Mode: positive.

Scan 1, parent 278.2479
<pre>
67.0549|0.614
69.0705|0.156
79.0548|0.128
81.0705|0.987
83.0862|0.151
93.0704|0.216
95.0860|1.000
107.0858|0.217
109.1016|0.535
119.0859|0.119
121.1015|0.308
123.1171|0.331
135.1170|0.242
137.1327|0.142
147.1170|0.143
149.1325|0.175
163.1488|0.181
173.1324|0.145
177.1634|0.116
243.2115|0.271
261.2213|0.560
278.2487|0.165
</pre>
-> Composition C18H32NO+; not identified further. Likely class: Fatty Acyls. Observed at 12.0 min.
Assigned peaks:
- m/z 67.0549 C5H7+
- m/z 69.0705 C5H9+
- m/z 79.0548 C6H7+
- m/z 81.0705 C6H9+
- m/z 83.0862 C6H11+
- m/z 93.0704 C7H9+
- m/z 95.0860 C7H11+
- m/z 107.0858 C8H11+
- m/z 109.1016 C8H13+
- m/z 119.0859 C9H11+
- m/z 121.1015 C9H13+
- m/z 123.1171 C9H15+
- m/z 135.1170 C10H15+
- m/z 137.1327 C10H17+
- m/z 147.1170 C11H15+
- m/z 149.1325 C11H17+
- m/z 163.1488 C12H19+
- m/z 177.1634 C13H21+
- m/z 243.2115 C18H27+ loss of H2O + NH3
- m/z 261.2213 C18H29O+ loss of NH3
- m/z 278.2487 C18H32NO+ (precursor)

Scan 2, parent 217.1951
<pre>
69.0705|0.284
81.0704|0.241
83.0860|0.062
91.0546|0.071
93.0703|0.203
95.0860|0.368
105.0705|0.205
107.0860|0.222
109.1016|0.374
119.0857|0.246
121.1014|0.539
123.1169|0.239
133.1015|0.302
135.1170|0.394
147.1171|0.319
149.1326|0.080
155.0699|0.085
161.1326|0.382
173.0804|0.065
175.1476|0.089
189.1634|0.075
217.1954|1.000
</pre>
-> Composition C16H25+; not identified further. Observed at 12.0 min.
Assigned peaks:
- m/z 69.0705 C5H9+
- m/z 81.0704 C6H9+
- m/z 83.0860 C6H11+
- m/z 91.0546 C7H7+
- m/z 93.0703 C7H9+
- m/z 95.0860 C7H11+
- m/z 105.0705 C8H9+
- m/z 107.0860 C8H11+
- m/z 109.1016 C8H13+
- m/z 119.0857 C9H11+ loss of C7H14
- m/z 121.1014 C9H13+ loss of C7H12
- m/z 123.1169 C9H15+ loss of C7H10
- m/z 133.1015 C10H13+ loss of C6H12
- m/z 135.1170 C10H15+ loss of C6H10
- m/z 147.1171 C11H15+ loss of C5H10
- m/z 149.1326 C11H17+ loss of C5H8
- m/z 161.1326 C12H17+ loss of C4H8
- m/z 189.1634 C14H21+ loss of C2H4
- m/z 217.1954 C16H25+ (precursor)

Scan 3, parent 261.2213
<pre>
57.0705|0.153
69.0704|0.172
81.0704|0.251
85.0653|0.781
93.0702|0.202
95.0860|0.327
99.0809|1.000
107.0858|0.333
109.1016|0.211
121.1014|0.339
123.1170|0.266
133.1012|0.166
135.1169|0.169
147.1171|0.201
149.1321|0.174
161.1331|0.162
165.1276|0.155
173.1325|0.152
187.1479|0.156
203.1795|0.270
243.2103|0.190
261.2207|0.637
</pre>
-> Composition C18H29O+; not identified further. Observed at 11.8 min.
Assigned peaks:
- m/z 57.0705 C4H9+
- m/z 69.0704 C5H9+
- m/z 81.0704 C6H9+
- m/z 85.0653 C5H9O+
- m/z 93.0702 C7H9+
- m/z 95.0860 C7H11+
- m/z 99.0809 C6H11O+
- m/z 107.0858 C8H11+
- m/z 109.1016 C8H13+
- m/z 121.1014 C9H13+
- m/z 123.1170 C9H15+
- m/z 133.1012 C10H13+
- m/z 135.1169 C10H15+
- m/z 147.1171 C11H15+
- m/z 149.1321 C11H17+
- m/z 161.1331 C12H17+
- m/z 165.1276 C11H17O+ loss of C7H12
- m/z 173.1325 C13H17+ loss of C5H12O
- m/z 187.1479 C14H19+ loss of C4H10O
- m/z 203.1795 C15H23+ loss of C3H6O
- m/z 261.2207 C18H29O+ (precursor)

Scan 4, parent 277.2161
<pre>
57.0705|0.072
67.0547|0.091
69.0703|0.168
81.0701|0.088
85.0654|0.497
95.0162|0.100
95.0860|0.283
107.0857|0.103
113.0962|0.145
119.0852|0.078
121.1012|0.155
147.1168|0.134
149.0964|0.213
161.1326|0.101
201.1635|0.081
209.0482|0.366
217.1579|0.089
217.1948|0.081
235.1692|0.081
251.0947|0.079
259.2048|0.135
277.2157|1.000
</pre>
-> Composition C18H29O2+; not identified further. Observed at 12.3 min.
Assigned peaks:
- m/z 57.0705 C4H9+
- m/z 67.0547 C5H7+
- m/z 69.0703 C5H9+
- m/z 81.0701 C6H9+
- m/z 85.0654 C5H9O+
- m/z 95.0860 C7H11+
- m/z 107.0857 C8H11+
- m/z 113.0962 C7H13O+
- m/z 119.0852 C9H11+
- m/z 121.1012 C9H13+
- m/z 147.1168 C11H15+
- m/z 149.0964 C10H13O+
- m/z 161.1326 C12H17+
- m/z 201.1635 C15H21+ loss of C3H8O2
- m/z 217.1948 C16H25+ loss of C2H4O2
- m/z 235.1692 C15H23O2+ loss of C3H6
- m/z 277.2157 C18H29O2+ (precursor)

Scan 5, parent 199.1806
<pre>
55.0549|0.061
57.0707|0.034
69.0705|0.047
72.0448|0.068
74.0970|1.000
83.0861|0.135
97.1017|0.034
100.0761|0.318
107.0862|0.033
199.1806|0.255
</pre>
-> C11H23N2O+; most likely C11H22N2O as [M+H]+. No structure assigned. Likely class: Organic carbonic acids and derivatives. Observed at 11.8 min.
Assigned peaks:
- m/z 55.0549 C4H7+
- m/z 69.0705 C5H9+
- m/z 72.0448 C3H6NO+
- m/z 74.0970 C4H12N+
- m/z 83.0861 C6H11+
- m/z 100.0761 C5H10NO+ loss of C6H13N
- m/z 199.1806 C11H23N2O+ (precursor)
Structure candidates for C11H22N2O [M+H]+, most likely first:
- 3-cyclohexyl-1,1-diethylurea, CCN(CC)C(=O)NC1CCCCC1 (0.20)
- none of these (0.80)

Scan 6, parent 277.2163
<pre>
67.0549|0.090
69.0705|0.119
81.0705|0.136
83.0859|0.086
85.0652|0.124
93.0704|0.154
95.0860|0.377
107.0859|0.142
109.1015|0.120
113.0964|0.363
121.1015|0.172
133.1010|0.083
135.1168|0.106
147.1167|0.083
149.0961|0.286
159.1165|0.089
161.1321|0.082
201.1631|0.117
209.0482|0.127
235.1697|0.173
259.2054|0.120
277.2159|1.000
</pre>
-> Composition C18H29O2+; not identified further. Observed at 11.9 min.
Assigned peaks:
- m/z 67.0549 C5H7+
- m/z 69.0705 C5H9+
- m/z 81.0705 C6H9+
- m/z 83.0859 C6H11+
- m/z 85.0652 C5H9O+
- m/z 93.0704 C7H9+
- m/z 95.0860 C7H11+
- m/z 107.0859 C8H11+
- m/z 109.1015 C8H13+
- m/z 113.0964 C7H13O+
- m/z 121.1015 C9H13+
- m/z 133.1010 C10H13+
- m/z 135.1168 C10H15+
- m/z 147.1167 C11H15+
- m/z 149.0961 C10H13O+
- m/z 159.1165 C12H15+
- m/z 161.1321 C12H17+
- m/z 235.1697 C15H23O2+ loss of C3H6
- m/z 259.2054 C18H27O+ loss of H2O
- m/z 277.2159 C18H29O2+ (precursor)

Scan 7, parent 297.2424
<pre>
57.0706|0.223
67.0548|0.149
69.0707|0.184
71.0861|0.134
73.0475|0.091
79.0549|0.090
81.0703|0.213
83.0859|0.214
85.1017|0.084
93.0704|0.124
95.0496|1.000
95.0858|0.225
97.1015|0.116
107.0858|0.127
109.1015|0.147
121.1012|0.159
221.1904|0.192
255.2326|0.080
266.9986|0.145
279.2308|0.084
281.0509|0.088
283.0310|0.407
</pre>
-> Composition C18H33O3+; not identified further. Observed at 12.1 min.
Assigned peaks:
- m/z 57.0706 C4H9+
- m/z 67.0548 C5H7+
- m/z 69.0707 C5H9+
- m/z 71.0861 C5H11+
- m/z 79.0549 C6H7+
- m/z 81.0703 C6H9+
- m/z 83.0859 C6H11+
- m/z 85.1017 C6H13+
- m/z 93.0704 C7H9+
- m/z 95.0496 C6H7O+
- m/z 95.0858 C7H11+
- m/z 97.1015 C7H13+
- m/z 107.0858 C8H11+
- m/z 109.1015 C8H13+
- m/z 121.1012 C9H13+
- m/z 221.1904 C15H25O+ loss of C3H8O2
- m/z 255.2326 C16H31O2+ loss of C2H2O

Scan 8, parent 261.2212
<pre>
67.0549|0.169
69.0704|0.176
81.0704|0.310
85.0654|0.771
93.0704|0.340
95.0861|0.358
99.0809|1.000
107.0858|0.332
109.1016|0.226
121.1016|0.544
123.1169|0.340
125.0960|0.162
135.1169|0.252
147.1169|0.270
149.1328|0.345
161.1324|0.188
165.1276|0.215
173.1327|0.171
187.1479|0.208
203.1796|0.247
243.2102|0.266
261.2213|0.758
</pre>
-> Composition C18H29O+; not identified further. Likely class: Fatty Acyls. Observed at 12.2 min.
Assigned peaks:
- m/z 67.0549 C5H7+
- m/z 69.0704 C5H9+
- m/z 81.0704 C6H9+
- m/z 85.0654 C5H9O+
- m/z 93.0704 C7H9+
- m/z 95.0861 C7H11+
- m/z 99.0809 C6H11O+
- m/z 107.0858 C8H11+
- m/z 109.1016 C8H13+
- m/z 121.1016 C9H13+
- m/z 123.1169 C9H15+
- m/z 125.0960 C8H13O+
- m/z 135.1169 C10H15+
- m/z 147.1169 C11H15+
- m/z 149.1328 C11H17+
- m/z 161.1324 C12H17+
- m/z 165.1276 C11H17O+ loss of C7H12
- m/z 173.1327 C13H17+ loss of C5H12O
- m/z 187.1479 C14H19+ loss of C4H10O
- m/z 203.1796 C15H23+ loss of C3H6O
- m/z 261.2213 C18H29O+ (precursor)

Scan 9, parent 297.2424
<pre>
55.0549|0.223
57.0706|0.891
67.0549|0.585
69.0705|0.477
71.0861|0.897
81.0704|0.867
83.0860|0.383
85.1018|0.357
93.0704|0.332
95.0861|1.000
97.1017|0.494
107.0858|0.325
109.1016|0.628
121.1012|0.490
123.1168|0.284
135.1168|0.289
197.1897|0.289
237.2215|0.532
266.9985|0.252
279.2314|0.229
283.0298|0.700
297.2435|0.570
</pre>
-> Composition C18H33O3+; not identified further. Observed at 11.9 min.
Assigned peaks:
- m/z 55.0549 C4H7+
- m/z 57.0706 C4H9+
- m/z 67.0549 C5H7+
- m/z 69.0705 C5H9+
- m/z 71.0861 C5H11+
- m/z 81.0704 C6H9+
- m/z 83.0860 C6H11+
- m/z 85.1018 C6H13+
- m/z 93.0704 C7H9+
- m/z 95.0861 C7H11+
- m/z 97.1017 C7H13+
- m/z 107.0858 C8H11+
- m/z 109.1016 C8H13+
- m/z 121.1012 C9H13+
- m/z 123.1168 C9H15+
- m/z 135.1168 C10H15+
- m/z 197.1897 C13H25O+
- m/z 237.2215 C16H29O+ loss of C2H4O2
- m/z 297.2435 C18H33O3+ (precursor)

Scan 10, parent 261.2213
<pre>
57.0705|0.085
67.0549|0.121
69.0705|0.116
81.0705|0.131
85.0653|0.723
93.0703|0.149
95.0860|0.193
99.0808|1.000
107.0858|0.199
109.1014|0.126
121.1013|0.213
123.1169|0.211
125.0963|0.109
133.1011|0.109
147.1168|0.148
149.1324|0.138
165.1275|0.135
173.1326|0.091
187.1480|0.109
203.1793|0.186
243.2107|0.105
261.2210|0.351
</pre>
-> Composition C18H29O+; not identified further. Observed at 11.7 min.
Assigned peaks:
- m/z 57.0705 C4H9+
- m/z 67.0549 C5H7+
- m/z 69.0705 C5H9+
- m/z 81.0705 C6H9+
- m/z 85.0653 C5H9O+
- m/z 93.0703 C7H9+
- m/z 95.0860 C7H11+
- m/z 99.0808 C6H11O+
- m/z 107.0858 C8H11+
- m/z 109.1014 C8H13+
- m/z 121.1013 C9H13+
- m/z 123.1169 C9H15+
- m/z 125.0963 C8H13O+
- m/z 133.1011 C10H13+
- m/z 147.1168 C11H15+
- m/z 149.1324 C11H17+
- m/z 165.1275 C11H17O+ loss of C7H12
- m/z 173.1326 C13H17+ loss of C5H12O
- m/z 187.1480 C14H19+ loss of C4H10O
- m/z 203.1793 C15H23+ loss of C3H6O
- m/z 243.2107 C18H27+ loss of H2O
- m/z 261.2210 C18H29O+ (precursor)

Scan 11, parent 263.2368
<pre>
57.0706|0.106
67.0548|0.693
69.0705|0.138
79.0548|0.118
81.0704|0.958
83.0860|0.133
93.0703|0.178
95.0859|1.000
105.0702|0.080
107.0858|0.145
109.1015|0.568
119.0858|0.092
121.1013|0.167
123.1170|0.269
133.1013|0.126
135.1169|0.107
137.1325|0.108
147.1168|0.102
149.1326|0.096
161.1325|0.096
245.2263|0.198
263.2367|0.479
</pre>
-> Composition C18H31O+; not identified further. Likely class: Fatty Acyls. Observed at 12.2 min.
Assigned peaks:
- m/z 57.0706 C4H9+
- m/z 67.0548 C5H7+
- m/z 69.0705 C5H9+
- m/z 79.0548 C6H7+
- m/z 81.0704 C6H9+
- m/z 83.0860 C6H11+
- m/z 93.0703 C7H9+
- m/z 95.0859 C7H11+
- m/z 105.0702 C8H9+
- m/z 107.0858 C8H11+
- m/z 109.1015 C8H13+
- m/z 119.0858 C9H11+
- m/z 121.1013 C9H13+
- m/z 123.1170 C9H15+
- m/z 133.1013 C10H13+
- m/z 135.1169 C10H15+
- m/z 137.1325 C10H17+
- m/z 147.1168 C11H15+
- m/z 149.1326 C11H17+
- m/z 161.1325 C12H17+
- m/z 245.2263 C18H29+ loss of H2O
- m/z 263.2367 C18H31O+ (precursor)

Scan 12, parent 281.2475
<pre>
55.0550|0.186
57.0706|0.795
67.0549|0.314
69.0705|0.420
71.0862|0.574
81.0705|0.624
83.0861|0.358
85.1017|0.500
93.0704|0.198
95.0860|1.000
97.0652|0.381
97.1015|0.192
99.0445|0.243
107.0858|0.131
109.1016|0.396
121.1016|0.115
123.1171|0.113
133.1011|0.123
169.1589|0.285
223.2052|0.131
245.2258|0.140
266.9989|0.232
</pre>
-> Composition C18H33O2+; not identified further. Observed at 11.8 min.
Assigned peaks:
- m/z 55.0550 C4H7+
- m/z 57.0706 C4H9+
- m/z 67.0549 C5H7+
- m/z 69.0705 C5H9+
- m/z 71.0862 C5H11+
- m/z 81.0705 C6H9+
- m/z 83.0861 C6H11+
- m/z 85.1017 C6H13+
- m/z 93.0704 C7H9+
- m/z 95.0860 C7H11+
- m/z 97.0652 C6H9O+
- m/z 97.1015 C7H13+
- m/z 99.0445 C5H7O2+
- m/z 107.0858 C8H11+
- m/z 109.1016 C8H13+
- m/z 121.1016 C9H13+
- m/z 123.1171 C9H15+
- m/z 133.1011 C10H13+
- m/z 169.1589 C11H21O+
- m/z 223.2052 C15H27O+ loss of C3H6O
Structure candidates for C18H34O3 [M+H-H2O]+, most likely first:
- 10-Oxooctadecanoic acid, CCCCCCCCC(=O)CCCCCCCCC(=O)O (0.30)
- FA 18:1+1O, CCCCCCCCC1OC1CCCCCCCC(=O)O (0.03)
- none of these (0.67)

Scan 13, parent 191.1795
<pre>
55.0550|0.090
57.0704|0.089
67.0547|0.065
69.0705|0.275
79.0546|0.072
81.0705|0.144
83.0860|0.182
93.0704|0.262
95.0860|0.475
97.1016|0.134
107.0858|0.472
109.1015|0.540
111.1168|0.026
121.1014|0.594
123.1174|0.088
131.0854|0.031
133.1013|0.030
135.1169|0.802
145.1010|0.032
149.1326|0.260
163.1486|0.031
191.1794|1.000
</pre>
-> Composition C14H23+; not identified further. Observed at 11.8 min.
Assigned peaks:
- m/z 55.0550 C4H7+
- m/z 57.0704 C4H9+
- m/z 67.0547 C5H7+
- m/z 69.0705 C5H9+
- m/z 79.0546 C6H7+
- m/z 81.0705 C6H9+
- m/z 83.0860 C6H11+
- m/z 93.0704 C7H9+ loss of C7H14
- m/z 95.0860 C7H11+ loss of C7H12
- m/z 97.1016 C7H13+ loss of C7H10
- m/z 107.0858 C8H11+ loss of C6H12
- m/z 109.1015 C8H13+ loss of C6H10
- m/z 121.1014 C9H13+ loss of C5H10
- m/z 123.1174 C9H15+ loss of C5H8
- m/z 135.1169 C10H15+ loss of C4H8
- m/z 149.1326 C11H17+ loss of C3H6
- m/z 191.1794 C14H23+ (precursor)

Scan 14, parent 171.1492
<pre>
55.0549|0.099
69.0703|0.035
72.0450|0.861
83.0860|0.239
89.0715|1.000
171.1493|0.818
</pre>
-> C9H19N2O+; most likely C9H18N2O as [M+H]+. No structure assigned. Observed at 12.2 min.
Assigned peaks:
- m/z 55.0549 C4H7+
- m/z 72.0450 C3H6NO+ loss of C6H13N
- m/z 83.0860 C6H11+ loss of C3H8N2O
- m/z 89.0715 C3H9N2O+ loss of C6H10
- m/z 171.1493 C9H19N2O+ (precursor)
Structure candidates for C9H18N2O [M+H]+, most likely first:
- 3-Cyclohexyl-1,1-dimethylurea, CN(C)C(=O)NC1CCCCC1 (0.28)
- none of these (0.72)

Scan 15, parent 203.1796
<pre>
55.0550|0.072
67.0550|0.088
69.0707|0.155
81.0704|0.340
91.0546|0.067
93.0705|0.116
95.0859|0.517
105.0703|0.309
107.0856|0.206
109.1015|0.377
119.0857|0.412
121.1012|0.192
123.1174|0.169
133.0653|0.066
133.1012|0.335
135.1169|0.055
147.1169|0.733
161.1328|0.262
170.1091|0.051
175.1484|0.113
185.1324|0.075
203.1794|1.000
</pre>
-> Composition C15H23+; not identified further. Observed at 11.8 min.
Assigned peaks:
- m/z 55.0550 C4H7+
- m/z 67.0550 C5H7+
- m/z 69.0707 C5H9+
- m/z 81.0704 C6H9+
- m/z 91.0546 C7H7+
- m/z 93.0705 C7H9+
- m/z 95.0859 C7H11+
- m/z 105.0703 C8H9+ loss of C7H14
- m/z 107.0856 C8H11+ loss of C7H12
- m/z 109.1015 C8H13+ loss of C7H10
- m/z 119.0857 C9H11+ loss of C6H12
- m/z 121.1012 C9H13+ loss of C6H10
- m/z 123.1174 C9H15+ loss of C6H8
- m/z 133.1012 C10H13+ loss of C5H10
- m/z 135.1169 C10H15+ loss of C5H8
- m/z 147.1169 C11H15+ loss of C4H8
- m/z 161.1328 C12H17+ loss of C3H6
- m/z 175.1484 C13H19+ loss of C2H4
- m/z 203.1794 C15H23+ (precursor)

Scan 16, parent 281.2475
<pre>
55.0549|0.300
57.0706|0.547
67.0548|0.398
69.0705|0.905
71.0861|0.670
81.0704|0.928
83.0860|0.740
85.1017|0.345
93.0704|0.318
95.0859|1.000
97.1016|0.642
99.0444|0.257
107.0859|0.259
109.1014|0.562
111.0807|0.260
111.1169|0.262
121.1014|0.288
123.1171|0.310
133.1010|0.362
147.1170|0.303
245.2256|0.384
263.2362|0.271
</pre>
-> Composition C18H33O2+; not identified further. Likely class: Fatty Acyls. Observed at 11.7 min.
Assigned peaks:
- m/z 55.0549 C4H7+
- m/z 57.0706 C4H9+
- m/z 67.0548 C5H7+
- m/z 69.0705 C5H9+
- m/z 71.0861 C5H11+
- m/z 81.0704 C6H9+
- m/z 83.0860 C6H11+
- m/z 85.1017 C6H13+
- m/z 93.0704 C7H9+
- m/z 95.0859 C7H11+
- m/z 97.1016 C7H13+
- m/z 99.0444 C5H7O2+
- m/z 107.0859 C8H11+
- m/z 109.1014 C8H13+
- m/z 111.0807 C7H11O+
- m/z 111.1169 C8H15+
- m/z 121.1014 C9H13+
- m/z 123.1171 C9H15+
- m/z 133.1010 C10H13+
- m/z 147.1170 C11H15+

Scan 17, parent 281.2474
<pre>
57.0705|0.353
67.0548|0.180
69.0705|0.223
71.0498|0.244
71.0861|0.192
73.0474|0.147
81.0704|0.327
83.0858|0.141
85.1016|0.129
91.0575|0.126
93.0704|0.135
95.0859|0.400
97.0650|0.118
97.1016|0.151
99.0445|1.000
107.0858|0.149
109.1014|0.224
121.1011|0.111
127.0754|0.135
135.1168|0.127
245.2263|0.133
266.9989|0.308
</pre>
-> Composition C18H33O2+; not identified further. Observed at 11.9 min.
Assigned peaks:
- m/z 57.0705 C4H9+
- m/z 67.0548 C5H7+
- m/z 69.0705 C5H9+
- m/z 71.0498 C4H7O+
- m/z 71.0861 C5H11+
- m/z 81.0704 C6H9+
- m/z 83.0858 C6H11+
- m/z 85.1016 C6H13+
- m/z 93.0704 C7H9+
- m/z 95.0859 C7H11+
- m/z 97.0650 C6H9O+
- m/z 97.1016 C7H13+
- m/z 99.0445 C5H7O2+
- m/z 107.0858 C8H11+
- m/z 109.1014 C8H13+
- m/z 121.1011 C9H13+
- m/z 127.0754 C7H11O2+
- m/z 135.1168 C10H15+
- m/z 245.2263 C18H29+ loss of 2 H2O
Structure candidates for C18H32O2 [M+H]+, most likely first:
- octadec-9-ene-2,5-dione, CCCCCCCCC=CCCCC(=O)CCC(C)=O (0.06)
- none of these (0.94)

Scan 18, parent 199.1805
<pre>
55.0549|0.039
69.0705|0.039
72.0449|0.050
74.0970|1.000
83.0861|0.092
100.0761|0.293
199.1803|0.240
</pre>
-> C11H23N2O+; most likely C11H22N2O as [M+H]+. No structure assigned. Observed at 11.9 min.
Assigned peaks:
- m/z 72.0449 C3H6NO+
- m/z 74.0970 C4H12N+
- m/z 83.0861 C6H11+
- m/z 100.0761 C5H10NO+ loss of C6H13N
- m/z 199.1803 C11H23N2O+ (precursor)
Structure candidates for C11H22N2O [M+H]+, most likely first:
- 3-cyclohexyl-1,1-diethylurea, CCN(CC)C(=O)NC1CCCCC1 (0.20)
- none of these (0.80)

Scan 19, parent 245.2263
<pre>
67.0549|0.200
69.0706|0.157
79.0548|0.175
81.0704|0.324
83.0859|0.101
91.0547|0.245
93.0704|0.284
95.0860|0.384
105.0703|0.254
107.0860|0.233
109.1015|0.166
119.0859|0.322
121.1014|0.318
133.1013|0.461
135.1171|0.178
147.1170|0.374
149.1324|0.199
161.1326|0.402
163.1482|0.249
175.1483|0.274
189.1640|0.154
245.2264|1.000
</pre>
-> Composition C18H29+; not identified further. Observed at 12.2 min.
Assigned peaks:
- m/z 67.0549 C5H7+
- m/z 69.0706 C5H9+
- m/z 79.0548 C6H7+
- m/z 81.0704 C6H9+
- m/z 83.0859 C6H11+
- m/z 91.0547 C7H7+
- m/z 93.0704 C7H9+
- m/z 95.0860 C7H11+
- m/z 105.0703 C8H9+
- m/z 107.0860 C8H11+
- m/z 109.1015 C8H13+
- m/z 119.0859 C9H11+
- m/z 121.1014 C9H13+
- m/z 133.1013 C10H13+
- m/z 135.1171 C10H15+
- m/z 147.1170 C11H15+ loss of C7H14
- m/z 149.1324 C11H17+ loss of C7H12
- m/z 161.1326 C12H17+ loss of C6H12
- m/z 163.1482 C12H19+ loss of C6H10
- m/z 175.1483 C13H19+ loss of C5H10
- m/z 189.1640 C14H21+ loss of C4H8
- m/z 245.2264 C18H29+ (precursor)

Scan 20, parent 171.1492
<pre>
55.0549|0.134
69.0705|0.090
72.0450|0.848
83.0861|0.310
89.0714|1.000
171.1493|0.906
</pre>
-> C9H19N2O+; most likely C9H18N2O as [M+H]+. No structure assigned. Observed at 12.1 min.
Assigned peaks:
- m/z 55.0549 C4H7+
- m/z 69.0705 C5H9+
- m/z 72.0450 C3H6NO+ loss of C6H13N
- m/z 83.0861 C6H11+ loss of C3H8N2O
- m/z 89.0714 C3H9N2O+ loss of C6H10
- m/z 171.1493 C9H19N2O+ (precursor)
Structure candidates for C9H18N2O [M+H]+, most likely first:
- 3-Cyclohexyl-1,1-dimethylurea, CN(C)C(=O)NC1CCCCC1 (0.50)
- none of these (0.50)

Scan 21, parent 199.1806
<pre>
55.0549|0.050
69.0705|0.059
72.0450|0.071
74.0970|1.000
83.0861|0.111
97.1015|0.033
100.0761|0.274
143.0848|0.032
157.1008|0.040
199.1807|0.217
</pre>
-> C11H23N2O+; most likely C11H22N2O as [M+H]+. No structure assigned. Likely class: Organic carbonic acids and derivatives. Observed at 11.7 min.
Assigned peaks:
- m/z 55.0549 C4H7+
- m/z 69.0705 C5H9+
- m/z 72.0450 C3H6NO+
- m/z 74.0970 C4H12N+
- m/z 83.0861 C6H11+
- m/z 100.0761 C5H10NO+ loss of C6H13N
- m/z 199.1807 C11H23N2O+ (precursor)
Structure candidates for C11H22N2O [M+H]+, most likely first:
- 3-cyclohexyl-1,1-diethylurea, CCN(CC)C(=O)NC1CCCCC1 (0.20)
- none of these (0.80)

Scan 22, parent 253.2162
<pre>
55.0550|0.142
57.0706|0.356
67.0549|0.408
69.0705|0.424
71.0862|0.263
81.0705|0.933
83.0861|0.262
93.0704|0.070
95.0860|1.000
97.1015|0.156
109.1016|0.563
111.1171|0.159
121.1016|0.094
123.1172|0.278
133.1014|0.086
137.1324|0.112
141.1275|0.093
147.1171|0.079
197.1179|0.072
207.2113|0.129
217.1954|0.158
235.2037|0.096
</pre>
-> Composition C16H29O2+; not identified further. Likely class: Fatty Acyls. Observed at 11.8 min.
Assigned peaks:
- m/z 55.0550 C4H7+
- m/z 57.0706 C4H9+
- m/z 67.0549 C5H7+
- m/z 69.0705 C5H9+
- m/z 71.0862 C5H11+
- m/z 81.0705 C6H9+
- m/z 83.0861 C6H11+
- m/z 93.0704 C7H9+
- m/z 95.0860 C7H11+
- m/z 97.1015 C7H13+
- m/z 109.1016 C8H13+
- m/z 111.1171 C8H15+
- m/z 121.1016 C9H13+
- m/z 123.1172 C9H15+
- m/z 133.1014 C10H13+
- m/z 137.1324 C10H17+
- m/z 141.1275 C9H17O+
- m/z 207.2113 C15H27+ loss of CH2O2
- m/z 217.1954 C16H25+ loss of 2 H2O

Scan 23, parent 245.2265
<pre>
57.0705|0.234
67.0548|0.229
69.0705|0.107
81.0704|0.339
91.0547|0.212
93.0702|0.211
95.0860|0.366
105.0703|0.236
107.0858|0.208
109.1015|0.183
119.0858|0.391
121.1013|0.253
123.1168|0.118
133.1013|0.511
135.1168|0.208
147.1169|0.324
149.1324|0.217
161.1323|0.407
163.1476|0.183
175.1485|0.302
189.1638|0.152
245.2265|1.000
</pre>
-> Composition C18H29+; not identified further. Observed at 11.8 min.
Assigned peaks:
- m/z 57.0705 C4H9+
- m/z 67.0548 C5H7+
- m/z 69.0705 C5H9+
- m/z 81.0704 C6H9+
- m/z 91.0547 C7H7+
- m/z 93.0702 C7H9+
- m/z 95.0860 C7H11+
- m/z 105.0703 C8H9+
- m/z 107.0858 C8H11+
- m/z 109.1015 C8H13+
- m/z 119.0858 C9H11+
- m/z 121.1013 C9H13+
- m/z 123.1168 C9H15+
- m/z 133.1013 C10H13+
- m/z 135.1168 C10H15+
- m/z 147.1169 C11H15+ loss of C7H14
- m/z 149.1324 C11H17+ loss of C7H12
- m/z 161.1323 C12H17+ loss of C6H12
- m/z 163.1476 C12H19+ loss of C6H10
- m/z 175.1485 C13H19+ loss of C5H10
- m/z 189.1638 C14H21+ loss of C4H8
- m/z 245.2265 C18H29+ (precursor)
Structure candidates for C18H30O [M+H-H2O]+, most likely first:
- octadeca-7,9,12,15-tetraen-6-ol, CCC=CCC=CCC=CC=CC(O)CCCCC (0.38)
- octadeca-3,6,10,12-tetraen-9-ol, CCC=CCC=CCC(O)C=CC=CCCCCC (0.06)
- octadeca-4,6,9,12-tetraen-3-ol, CCCCCC=CCC=CCC=CC=CC(O)CC (0.04)
- none of these (0.52)

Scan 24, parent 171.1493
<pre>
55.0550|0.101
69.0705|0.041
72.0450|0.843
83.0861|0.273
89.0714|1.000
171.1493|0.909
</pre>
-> C9H19N2O+; most likely C9H18N2O as [M+H]+. No structure assigned. Observed at 11.9 min.
Assigned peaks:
- m/z 55.0550 C4H7+
- m/z 69.0705 C5H9+
- m/z 72.0450 C3H6NO+ loss of C6H13N
- m/z 83.0861 C6H11+ loss of C3H8N2O
- m/z 89.0714 C3H9N2O+ loss of C6H10
- m/z 171.1493 C9H19N2O+ (precursor)
Structure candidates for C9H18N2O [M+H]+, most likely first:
- 3-Cyclohexyl-1,1-dimethylurea, CN(C)C(=O)NC1CCCCC1 (0.28)
- none of these (0.72)

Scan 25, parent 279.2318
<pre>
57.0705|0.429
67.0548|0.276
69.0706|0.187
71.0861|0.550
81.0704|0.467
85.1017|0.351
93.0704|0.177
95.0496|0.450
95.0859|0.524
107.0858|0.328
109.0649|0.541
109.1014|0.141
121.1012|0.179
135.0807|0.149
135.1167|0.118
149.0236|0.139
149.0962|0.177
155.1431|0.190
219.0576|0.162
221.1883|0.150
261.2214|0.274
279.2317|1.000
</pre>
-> Composition C18H31O2+; not identified further. Observed at 12.2 min.
Assigned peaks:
- m/z 57.0705 C4H9+
- m/z 67.0548 C5H7+
- m/z 69.0706 C5H9+
- m/z 71.0861 C5H11+
- m/z 81.0704 C6H9+
- m/z 85.1017 C6H13+
- m/z 93.0704 C7H9+
- m/z 95.0496 C6H7O+
- m/z 95.0859 C7H11+
- m/z 107.0858 C8H11+
- m/z 109.0649 C7H9O+
- m/z 109.1014 C8H13+
- m/z 121.1012 C9H13+
- m/z 135.0807 C9H11O+
- m/z 135.1167 C10H15+
- m/z 149.0962 C10H13O+
- m/z 155.1431 C10H19O+
- m/z 261.2214 C18H29O+ loss of H2O
- m/z 279.2317 C18H31O2+ (precursor)

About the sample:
Source: Mastigocladus laminosus SAG 4.840
Mass spectrometer: Q Exactive HF
Setting: shaking flask culture
Material: culture supernatant
Extract: solid phase extraction
Dataset: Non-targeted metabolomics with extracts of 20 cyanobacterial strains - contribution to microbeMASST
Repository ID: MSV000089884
